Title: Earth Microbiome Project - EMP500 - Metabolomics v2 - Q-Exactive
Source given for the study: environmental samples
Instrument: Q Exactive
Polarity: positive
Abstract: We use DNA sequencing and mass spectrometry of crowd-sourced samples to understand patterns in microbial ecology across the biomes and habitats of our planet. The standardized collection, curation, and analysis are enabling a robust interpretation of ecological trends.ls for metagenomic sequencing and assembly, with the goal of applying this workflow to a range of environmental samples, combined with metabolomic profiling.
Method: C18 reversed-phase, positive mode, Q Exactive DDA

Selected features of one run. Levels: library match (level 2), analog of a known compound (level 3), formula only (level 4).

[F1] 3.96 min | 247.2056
strong (>30%): 81.0700 [C6H9+ (loss of C11H18O)] 95.0854 [C7H11+ (loss of C10H16O)] 121.1011 124.0868 147.1167 247.2053 [C17H27O+ precursor]
medium (5-30%): 67.0545 [C5H7+ (loss of C12H20O)] 79.0544 [C6H7+ (loss of C11H20O)] 91.0541 [C7H7+ (loss of C10H20O)] 93.0698 [C7H9+ (loss of C10H18O)] 98.9841 105.0698 [C8H9+ (loss of C9H18O)] 107.0853 [C8H11+ (loss of C9H16O)] 119.0854 [C9H11+ (loss of C8H16O)] 131.0851 [C10H11+ (loss of C7H16O)] 133.1011 135.1167 229.1950 [C17H25+ (loss of H2O)]
Call: Composition C17H27O+; not identified further.

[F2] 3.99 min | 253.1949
strong (>30%): 253.1948 [C19H25+ precursor]
medium (5-30%): 81.0700 [C6H9+ (loss of C13H16)] 95.0855 [C7H11+ (loss of C12H14)] 105.0696 [C8H9+ (loss of C11H16)] 145.1010 [C11H13+ (loss of C8H12)] 157.1010 [C12H13+ (loss of C7H12)] 159.1166 [C12H15+ (loss of C7H10)] 169.1010 [C13H13+ (loss of C6H12)] 171.1165 [C13H15+ (loss of C6H10)] 183.1168 [C14H15+ (loss of C5H10)] 197.1320 [C15H17+ (loss of C4H8)] 211.1481 [C16H19+ (loss of C3H6)]
weak (<5%): 93.0698 [C7H9+ (loss of C12H16)] 131.0854 [C10H11+ (loss of C9H14)] 143.0854 [C11H11+ (loss of C8H14)] 155.0852 [C12H11+ (loss of C7H14)] 173.1320 [C13H17+ (loss of C6H8)] 225.1648
Call: Composition C19H25+; not identified further.

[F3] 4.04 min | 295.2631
strong (>30%): 67.0545 [C5H7+] 81.0700 [C6H9+] 93.0698 [C7H9+] 95.0854 [C7H11+] 107.0854 [C8H11+ (loss of C11H24O2)] 109.1010 [C8H13+ (loss of C11H22O2)] 121.1010 135.1166 149.1325 [C11H17+ (loss of C8H18O2)] 259.2419 [C19H31+ (loss of 2 H2O)] 277.2160 277.2524 [C19H33O+ (loss of H2O)]
medium (5-30%): 69.0702 [C5H9+] 79.0544 [C6H7+] 83.0856 [C6H11+] 105.0699 [C8H9+ (loss of C11H26O2)] 163.1480 [C12H19+ (loss of C7H16O2)] 295.2626 [C19H35O2+ precursor]
Call: Composition C19H35O2+; not identified further. Likely class: Fatty Acyls.

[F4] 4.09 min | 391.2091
strong (>30%): 391.2083 [C20H32NaO6+ precursor]
medium (5-30%): 149.0227 [C8H5O3+] 207.0988 [C10H16NaO3+ (loss of C10H16O3)] 355.1869 373.1981 [C20H30NaO5+ (loss of H2O)]
weak (<5%): 67.0544 [C5H7+] 77.8818 81.0700 [C6H9+] 83.9778 237.1204 273.9117 276.2833 295.7888 311.1971 [C19H28NaO2+ (loss of CH4O4)]
Call: Ion C20H32NaO6+, likely [M+Na]+ of C20H32O6; structure open.

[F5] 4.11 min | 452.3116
strong (>30%): 110.0712 [C5H8N3+] 452.3114 [C24H42N3O5+ precursor]
medium (5-30%): 95.0602 [C5H7N2+] 112.0871 156.0767 [C6H10N3O2+] 406.3062 [C23H40N3O3+ (loss of CH2O2)]
weak (<5%): 67.0544 81.0699 83.0604 [C4H7N2+] 95.0854 [C7H11+] 109.1013 408.3217
Call: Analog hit: FA 14:1 amide of histidine | [M+H]+ | delta +88.0524 | +C4H8O2. 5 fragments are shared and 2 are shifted. That gives C24H41N3O5 ([M+H]+). The formula is firmer than the structure.

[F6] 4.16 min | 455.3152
strong (>30%): 95.0855 [C7H11+] 107.0854 [C8H11+] 109.1011 [C8H13+] 119.0854 [C9H11+] 121.1009 145.1009 [C11H13+] 159.1166 [C12H15+] 161.1323 [C12H17+] 163.1481 [C12H19+] 173.1321 [C13H17+] 175.1480 [C13H19+] 185.1324 [C14H17+] 187.1479 [C14H19+] 191.1428 [C13H19O+] 199.1481 [C15H19+] 201.1635 [C15H21+] 391.3003 [C28H39O+ (loss of CH2O2 + H2O)] 455.3151 [C29H43O4+ precursor]
Call: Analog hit: Asiatic Acid | CC1CCC2(C(=O)O)CCC3(C)C(=CCC4C5(C)CC(O)C(O)C(C)(CO)C5CCC43C)C2C1C | [M+H-H2O]+ | delta -16.0313 | -CH4. (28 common, 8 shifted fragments) That gives C29H43O4+. Treat the relationship as a lead only.

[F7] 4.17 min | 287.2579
strong (>30%): 81.0700 [C6H9+] 93.0698 [C7H9+ (loss of C10H26O3)] 95.0855 [C7H11+ (loss of C10H24O3)] 107.0855 [C8H11+ (loss of C9H24O3)] 109.1011 [C8H13+ (loss of C9H22O3)] 119.0854 [C9H11+ (loss of C8H24O3)] 121.1011 135.1168 147.1166 159.1167 241.1944 269.1892
medium (5-30%): 123.1168 [C9H15+ (loss of C8H20O3)] 133.1009 145.1013 149.1322 [C11H17+ (loss of C6H18O3)] 185.1320 251.2361 [C17H31O+ (loss of 2 H2O)]
Call: Composition C17H35O3+; not identified further. Another ion of the same compound would help confirm this.

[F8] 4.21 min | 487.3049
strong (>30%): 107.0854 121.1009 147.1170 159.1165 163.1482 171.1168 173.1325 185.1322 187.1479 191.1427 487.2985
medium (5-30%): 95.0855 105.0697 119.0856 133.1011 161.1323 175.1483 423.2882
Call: Not annotated.

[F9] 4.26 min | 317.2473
strong (>30%): 281.2260 [C21H29+ (loss of 2 H2O)] 299.2365 [C21H31O+ (loss of H2O)] 317.2471 [C21H33O2+ precursor]
medium (5-30%): 81.0699 [C6H9+] 95.0854 [C7H11+] 107.0854 [C8H11+] 109.1011 [C8H13+] 119.0854 [C9H11+ (loss of C12H22O2)] 121.1010 133.1010 135.1167 145.1010 [C11H13+ (loss of C10H20O2)] 147.1167 159.1167 [C12H15+ (loss of C9H18O2)] 161.1323 [C12H17+ (loss of C9H16O2)] 173.1323 [C13H17+ (loss of C8H16O2)] 187.1477 [C14H19+ (loss of C7H14O2)] 229.1335
Call: Level 3: C21H32O2 | [M+H]+ | pregnenolone or isomer | C1CC2(C)C(C(C)=O)CCC2C2CC=C3CC(O)CCC3(C)C12

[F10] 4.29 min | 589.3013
strong (>30%): 299.1386 [C17H19N2O3+] 464.2176 [C26H30N3O5+ (loss of C7H11NO)] 465.2257 466.2326 [C26H32N3O5+ (loss of C7H9NO)] 589.2972 [C33H41N4O6+ precursor]
medium (5-30%): 81.0699 [C6H9+] 269.1272 301.1528 343.1294 [C18H19N2O5+] 390.1791 [C20H26N2O6+•] 406.2114 [C24H28N3O3+ (loss of C9H13NO3)] 450.2015 [C25H28N3O5+ (loss of C8H13NO)]
weak (<5%): 207.7548 271.1465 302.3061 333.1830 392.1953 444.7841
Call: Ion C33H41N4O6+, likely [M+H]+ of C33H40N4O6; structure open. Likely class: Tetrapyrroles and derivatives.

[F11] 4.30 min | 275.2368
strong (>30%): 81.0700 [C6H9+ (loss of C13H22O)] 93.0698 [C7H9+ (loss of C12H22O)] 95.0854 [C7H11+ (loss of C12H20O)] 107.0853 [C8H11+ (loss of C11H20O)] 121.1010 133.1009 135.1166 275.2365 [C19H31O+ precursor]
medium (5-30%): 67.0545 [C5H7+] 79.0544 [C6H7+ (loss of C13H24O)] 105.0697 [C8H9+ (loss of C11H22O)] 109.1011 [C8H13+ (loss of C11H18O)] 119.0854 [C9H11+ (loss of C10H20O)] 131.0854 [C10H11+ (loss of C9H20O)] 145.1010 [C11H13+ (loss of C8H18O)] 147.1167 161.1324 [C12H17+ (loss of C7H14O)] 257.2261 [C19H29+ (loss of H2O)]
Call: Composition C19H31O+; not identified further.

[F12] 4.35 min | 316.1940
strong (>30%): 77.0057 [C2H5OS+] 94.0321 [C2H8NOS+]
medium (5-30%): 76.0218 [C2H6NS+] 79.0544 [C6H7+] 81.0700 [C6H9+] 93.0699 [C7H9+] 95.0853 [C7H11+] 107.0856 [C8H11+] 121.1009 163.1478 [C12H19+ (loss of C4H11NO3S)] 220.1693 [C14H22NO+ (loss of C2H8O2S)] 238.1800 [C14H24NO2+ (loss of C2H6OS)]
weak (<5%): 67.0545 69.0702 119.0856 [C9H11+ (loss of C7H19NO3S)] 121.0645 161.1326 [C12H17+ (loss of C4H13NO3S)] 316.1954 [C16H30NO3S+ precursor]
Call: Composition C16H30NO3S+; not identified further.

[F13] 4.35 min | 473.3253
strong (>30%): 95.0855 [C7H11+] 107.0854 [C8H11+] 109.1012 [C8H13+] 119.0855 [C9H11+] 121.1011 145.1011 [C11H13+] 147.1168 159.1168 [C12H15+] 161.1323 [C12H17+] 163.1480 [C12H19+] 173.1324 [C13H17+] 175.1481 [C13H19+] 185.1324 [C14H17+] 187.1479 [C14H19+] 191.1430 [C13H19O+] 199.1478 [C15H19+] 205.1586 [C14H21O+] 473.3255 [C29H45O5+ precursor]
Call: Ion C29H45O5+, likely [M+H]+ of C29H44O5; structure open.

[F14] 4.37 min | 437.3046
strong (>30%): 95.0855 [C7H11+] 107.0855 [C8H11+] 119.0855 [C9H11+] 144.0443 145.1011 [C11H13+] 147.1168 159.1168 [C12H15+] 161.1323 [C12H17+] 163.1480 [C12H19+] 173.1323 [C13H17+] 175.1480 [C13H19+] 185.1324 [C14H17+] 187.1479 [C14H19+] 191.1428 [C13H19O+] 199.1479 [C15H19+] 201.1638 [C15H21+] 391.3000 [C28H39O+ (loss of CH2O2)] 437.3039 [C29H41O3+ precursor]
Call: Composition C29H41O3+; not identified further.

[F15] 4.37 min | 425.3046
strong (>30%): 81.0700 [C6H9+] 105.0699 [C8H9+] 119.0855 [C9H11+] 145.1009 [C11H13+] 159.1170 [C12H15+] 161.1324 [C12H17+] 163.1481 [C12H19+] 173.1324 [C13H17+] 175.1481 [C13H19+] 187.1479 [C14H19+] 191.1427 [C13H19O+] 219.1380 379.2993 [C27H39O+ (loss of CH2O2)]
medium (5-30%): 95.0855 [C7H11+] 107.0855 [C8H11+] 133.1013 147.1163 189.1635 [C14H21+]
Call: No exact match. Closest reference: Dysolenticin B, CC(C)=CC1C=C(C2CCC3(C)C4=CCC5C(C)(C)C(=O)CCC5(C)C4CCC23C)C(=O)O1 ([M+H]+ 451.3207), shifted by -26.0157 (-C2H2). (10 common, 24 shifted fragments) Likely C28H40O3, observed as [M+H]+. Treat the relationship as a lead only.

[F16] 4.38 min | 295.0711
strong (>30%): 221.0709 [C14H9N2O+ (loss of C2H2O3)] 249.0657 [C15H9N2O2+ (loss of CH2O2)] 281.0555 [C15H9N2O4+ (loss of CH2)] 295.0710 [C16H11N2O4+ precursor]
medium (5-30%): 81.0700 193.0757 [C13H9N2+ (loss of C3H2O4)] 267.0723 277.2160
weak (<5%): 67.0545 93.0697 95.0856 111.0804 165.1273
Call: Composition C16H11N2O4+; not identified further.

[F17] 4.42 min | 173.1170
strong (>30%): 67.0545 [C5H7+ (loss of C4H10O3)] 109.1012 [C8H13+ (loss of CH2O2 + H2O)]
medium (5-30%): 59.0496 [C3H7O+ (loss of C6H10O2)] 81.0700 [C6H9+ (loss of C3H8O3)] 83.0856 [C6H11+ (loss of C3H6O3)] 95.0855 [C7H11+ (loss of C2H6O3)] 119.0855 [C9H11+ (loss of 3 H2O)] 173.1171 [C9H17O3+ precursor]
weak (<5%): 55.0547 [C4H7+ (loss of C5H10O3)] 85.0648 91.0542 [C7H7+ (loss of C2H10O3)] 111.0804 137.0959
Call: Composition C9H17O3+; not identified further.

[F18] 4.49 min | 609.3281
strong (>30%): 166.0862 [C9H12NO2+] 168.1019 [C9H14NO2+] 293.1858 [C16H25N2O3+]
medium (5-30%): 108.0808 [C7H10N+] 148.0757 [C9H10NO+] 150.0914 [C9H12NO+] 273.1597 [C16H21N2O2+] 275.1756 [C16H23N2O2+] 291.1703 [C16H23N2O3+]
weak (<5%): 126.0914
Call: Composition C33H45N4O7+; not identified further.

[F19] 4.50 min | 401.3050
strong (>30%): 95.0855 [C7H11+] 347.2727 [C26H35+ (loss of 3 H2O)] 365.2835 [C26H37O+ (loss of 2 H2O)] 383.2940 [C26H39O2+ (loss of H2O)] 401.3049 [C26H41O3+ precursor]
medium (5-30%): 93.0699 [C7H9+] 107.0854 [C8H11+] 109.1011 [C8H13+] 113.0962 121.1011 133.1012 145.1011 [C11H13+] 159.1171 [C12H15+] 199.1480 [C15H19+] 213.1639 [C16H21+ (loss of C10H20O3)] 239.1793 [C18H23+ (loss of C8H18O3)] 251.1792 253.1949
Call: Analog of 9-acetyl-17-hydroxy-10,14-dimethyl-20-oxahexacyclo[11.9.0.0<2,10>.0<4,9>.0<14, 19>.0<19,21>]docosane (CC(=O)C12CCCCC1CC1C3CC4OC45CC(O)CCC5(C)C3CCC12C); mass difference +14.0157, +CH2. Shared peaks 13, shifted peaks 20. Likely C26H40O3, observed as [M+H]+. The link is tentative.

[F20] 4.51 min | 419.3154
strong (>30%): 95.0855 [C7H11+] 113.0962 145.1010 [C11H13+] 159.1167 [C12H15+] 213.1634 [C16H21+] 251.1794 347.2729 [C26H35+ (loss of H8O4)] 365.2840 [C26H37O+ (loss of 3 H2O)] 383.2949 [C26H39O2+ (loss of 2 H2O)] 401.3046 [C26H41O3+ (loss of H2O)] 419.3201 [C26H43O4+ precursor]
medium (5-30%): 107.0855 [C8H11+] 109.1013 [C8H13+] 121.1010 133.1008 147.1168 225.1638 [C17H21+ (loss of C9H22O4)] 239.1797
Call: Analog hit: 3a,7k-chenodeoxy-cholic-acid | CC(CCC(=O)O)C1CCC2C3C(=O)CC4CC(O)CCC4(C)C3CCC12C | [M+H]+ | delta +28.0313 | +C2H4. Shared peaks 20, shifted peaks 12. Likely C26H42O4, observed as [M+H]+. The scaffold is a hypothesis.

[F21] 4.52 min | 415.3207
strong (>30%): 81.0700 [C6H9+] 83.0492 [C5H7O+] 107.0854 [C8H11+] 109.1011 [C8H13+] 159.1167 [C12H15+] 253.1951 [C19H25+ (loss of C8H18O3)] 397.3105 [C27H41O2+ (loss of H2O)] 415.3204 [C27H43O3+ precursor]
medium (5-30%): 93.0698 [C7H9+] 95.0853 [C7H11+] 119.0854 [C9H11+] 121.1009 133.1010 135.1168 145.1007 [C11H13+] 161.1325 [C12H17+] 230.1205 379.2998 [C27H39O+ (loss of 2 H2O)]
Call: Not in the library, but it fragments like 24-oxocholesterol (LMST01010133) (CC(C)C(=O)CCC(C)C1CCC2C3CC=C4CC(O)CCC4(C)C3CCC12C) offset by +13.9793 = +O -H2. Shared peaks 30, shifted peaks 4. Formula C27H42O3, [M+H]+. The link is tentative.

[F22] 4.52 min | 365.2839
strong (>30%): 283.2056 [C20H27O+ (loss of C6H10)] 365.2831 [C26H37O+ precursor]
medium (5-30%): 93.0699 [C7H9+] 95.0854 [C7H11+] 113.0960 [C7H13O+] 143.0855 [C11H11+] 145.1011 [C11H13+] 157.1012 [C12H13+] 169.1011 [C13H13+ (loss of C13H24O)] 183.1165 [C14H15+ (loss of C12H22O)] 195.1164 [C15H15+ (loss of C11H22O)] 209.1326 [C16H17+ (loss of C10H20O)] 225.1636 [C17H21+ (loss of C9H16O)] 239.1796 [C18H23+ (loss of C8H14O)] 251.1793 [C19H23+ (loss of C7H14O)] 265.1947 [C20H25+ (loss of C6H12O)] 309.2206 [C22H29O+ (loss of C4H8)] 347.2733 [C26H35+ (loss of H2O)]
Call: Composition C26H37O+; not identified further. May be an in-source fragment of F19.

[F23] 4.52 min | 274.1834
strong (>30%): 69.0702 [C5H9+] 81.0700 [C6H9+ (loss of C8H19NO2S)] 95.0855 [C7H11+ (loss of C7H17NO2S)] 145.0316 [C6H9O2S+ (loss of C8H19N)] 161.1323 [C12H17+ (loss of C2H11NO2S)] 169.1044 [C10H17S+ (loss of C4H11NO2)] 211.1151 [C12H19OS+ (loss of C2H9NO)] 229.1256 [C12H21O2S+ (loss of C2H7N)] 257.1570 [C14H25O2S+ (loss of NH3)]
medium (5-30%): 55.0547 [C4H7+] 61.0110 [C2H5S+] 83.0856 [C6H11+ (loss of C8H17NO2S)] 119.0855 [C9H11+ (loss of C5H17NO2S)] 127.0210 [C6H7OS+ (loss of C8H21NO)] 135.1166 137.1325 [C10H17+ (loss of C4H11NO2S)] 149.0789 183.1198 [C11H19S+ (loss of C3H9NO2)]
Call: Composition C14H28NO2S+; not identified further.

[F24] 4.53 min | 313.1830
strong (>30%): 313.1830 [C17H29O3S+ precursor]
medium (5-30%): 67.0546 [C5H7+] 79.0544 [C6H7+] 81.0700 [C6H9+] 91.0543 [C7H7+] 93.0699 [C7H9+] 95.0855 [C7H11+] 97.0106 [C5H5S+] 107.0855 [C8H11+] 109.1013 [C8H13+] 119.0854 [C9H11+ (loss of C8H18O3S)] 121.1012 131.0853 [C10H11+ (loss of C7H18O3S)] 133.1012 135.1166 225.1646 [C17H21+ (loss of H8O3S)] 277.1618 [C17H25OS+ (loss of 2 H2O)] 295.1728 [C17H27O2S+ (loss of H2O)]
Call: Best ion formula, uncertain: C17H29O3S+.

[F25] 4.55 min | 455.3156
strong (>30%): 81.0701 [C6H9+] 95.0855 [C7H11+] 107.0854 [C8H11+] 109.1011 [C8H13+] 119.0855 [C9H11+] 121.1011 133.1010 135.1168 145.1011 [C11H13+] 159.1168 [C12H15+] 163.1480 [C12H19+] 173.1325 [C13H17+] 185.1320 [C14H17+] 187.1481 [C14H19+] 191.1431 [C13H19O+] 199.1478 [C15H19+] 201.1639 [C15H21+] 437.2992
Call: Level 3: related to the [M+H-H2O]+ ion of Asiatic Acid, CC1CCC2(C(=O)O)CCC3(C)C(=CCC4C5(C)CC(O)C(O)C(C)(CO)C5CCC43C)C2C1C, with -CH4 (-16.0313 Da). 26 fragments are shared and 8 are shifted. That gives C29H43O4+. The formula is firmer than the structure.

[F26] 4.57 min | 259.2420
strong (>30%): 67.0546 [C5H7+ (loss of C14H24)] 81.0700 [C6H9+ (loss of C13H22)] 93.0698 [C7H9+ (loss of C12H22)] 95.0856 [C7H11+ (loss of C12H20)] 121.1011 135.1166 241.1950 259.2419 [C19H31+ precursor]
medium (5-30%): 79.0544 [C6H7+ (loss of C13H24)] 107.0855 [C8H11+ (loss of C11H20)] 109.1012 [C8H13+ (loss of C11H18)] 131.0854 [C10H11+ (loss of C9H20)] 133.1010 145.1011 [C11H13+ (loss of C8H18)] 147.1168 149.1325 [C11H17+ (loss of C8H14)] 159.1171 [C12H15+ (loss of C7H16)] 163.1480 [C12H19+ (loss of C7H12)]
Call: Composition C19H31+; not identified further.

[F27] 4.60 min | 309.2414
strong (>30%): 67.0545 [C5H7+] 81.0700 [C6H9+] 93.0700 [C7H9+] 95.0855 [C7H11+] 107.0853 [C8H11+] 109.0648 [C7H9O+] 109.1013 [C8H13+] 121.1013 133.1011 277.2159 291.1953 291.2318 [C19H31O2+ (loss of H2O)] 309.2400 [C19H33O3+ precursor]
medium (5-30%): 69.0702 [C5H9+] 79.0544 [C6H7+] 99.0804 [C6H11O+] 111.0802 [C7H11O+ (loss of C12H22O2)] 135.1168
Call: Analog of FA 18:2;O; mass difference +12.0000, +C. (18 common, 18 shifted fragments) Ion C19H33O3+, neutral C19H32O3. The scaffold is a hypothesis.

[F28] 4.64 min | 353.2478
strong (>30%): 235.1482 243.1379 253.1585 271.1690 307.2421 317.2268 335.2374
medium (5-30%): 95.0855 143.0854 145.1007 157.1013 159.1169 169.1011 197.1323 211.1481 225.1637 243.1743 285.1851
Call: Unassigned.

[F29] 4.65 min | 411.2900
strong (>30%): 393.2777 [C27H37O2+ (loss of H2O)] 411.2885 [C27H39O3+ precursor]
medium (5-30%): 81.0701 [C6H9+] 95.0858 [C7H11+] 105.0700 [C8H9+] 107.0856 [C8H11+] 119.0856 [C9H11+] 133.1011 143.0855 [C11H11+] 145.1013 [C11H13+] 147.1166 157.1012 [C12H13+] 159.1166 [C12H15+] 171.1172 [C13H15+] 185.1326 [C14H17+] 211.1482 [C16H19+] 285.1844 [C19H25O2+ (loss of C8H14O)] 299.2002 [C20H27O2+ (loss of C7H12O)]
Call: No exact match. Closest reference: Iloprost, CC#CCC(C)C(O)C=CC1C(O)CC2CC(=CCCCC(=O)O)CC21 ([M+H-H2O]+ 343.2268), shifted by +68.0626 (+C5H8). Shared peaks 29, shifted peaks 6. Ion formula C27H39O3+. Treat the relationship as a lead only.
